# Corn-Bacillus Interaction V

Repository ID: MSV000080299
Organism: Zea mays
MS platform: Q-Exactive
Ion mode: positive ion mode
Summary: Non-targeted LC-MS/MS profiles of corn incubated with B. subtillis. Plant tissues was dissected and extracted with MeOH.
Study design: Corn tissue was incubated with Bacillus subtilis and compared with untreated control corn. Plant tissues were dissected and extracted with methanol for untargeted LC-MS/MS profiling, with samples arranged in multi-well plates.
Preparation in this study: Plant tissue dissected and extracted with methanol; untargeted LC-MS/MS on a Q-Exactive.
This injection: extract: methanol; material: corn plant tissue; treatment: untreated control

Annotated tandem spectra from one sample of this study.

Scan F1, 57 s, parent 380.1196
m/z 75.0446 ... 3; 95.0129 ... 34 C5H3O2+; 104.1028 ... 2; 113.0234 ... 100 C5H5O3+; 140.0701 ... 2; 141.0202 ... 12; 141.1039 ... 9; 146.8884 ... 2; 169.0496 ... 87 C8H9O4+; 169.0992 ... 6; 170.0559 ... 11; 187.0602 ... 62 C8H11O5+; 188.0648 ... 4; 213.1262 ... 9; 218.7764 ... 3; 310.1826 ... 3.
-> Likely formula C14H18O11 ([M+NH4]+, ion C14H22NO11+). Estimated probability 0.98.
Possible structures for C14H18O11 [M+NH4]+ (probability): O=C(OCC(CO)OC1OC(C(=O)O)C(O)C(O)C1O)c1ccco1 (in silico): 0.09; O=C(OCC(O)COC1OC(C(=O)O)C(O)C(O)C1O)c1ccco1 (in silico): 0.05; other: 0.86

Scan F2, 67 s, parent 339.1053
m/z 85.0291 ... 3; 91.8643 ... 3; 98.9761 ... 4; 115.0776 ... 3; 141.0925 ... 11; 143.0712 ... 4 C7H11O3+; 161.0825 ... 4; 177.0524 ... 100 C8H10NaO3+; 178.0573 ... 11; 179.0706 ... 4 C10H11O3+; 185.0429 ... 4 C6H10NaO5+; 219.0210 ... 21; 235.1502 ... 3; 237.0292 ... 26; 255.0471 ... 3; 301.0918 ... 3; 319.3653 ... 4; 339.1051 ... 31 precursor.
-> Likely formula C14H20O8 ([M+Na]+, ion C14H20NaO8+). Estimated probability 0.99.

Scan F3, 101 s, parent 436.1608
m/z 85.0286 ... 54 C4H5O2+; 97.0292 ... 11 C5H5O2+; 109.0297 ... 13; 118.0862 ... 28 C5H12NO2+; 127.0405 ... 17; 149.0237 ... 21 C8H5O3+; 166.0521 ... 12; 211.0754 ... 29 C14H11O2+; 215.0704 ... 92 C13H11O3+; 216.0769 ... 13; 228.1020 ... 42 C14H14NO2+; 229.1089 ... 10 C14H15NO2+•; 257.0805 ... 100 C15H13O4+; 258.0838 ... 22; 274.1073 ... 58 C15H16NO4+; 275.1096 ... 13; 303.0800 ... 9; 419.1364 ... 17.
-> Likely formula C21H25NO9 ([M+H]+, ion C21H26NO9+). Estimated probability 0.96.
Possible structures for C21H25NO9 [M+H]+ (probability): NC(Cc1ccc(Oc2ccc(OC3OC(CO)C(O)C(O)C3O)cc2)cc1)C(=O)O (in silico): 0.15; other: 0.85
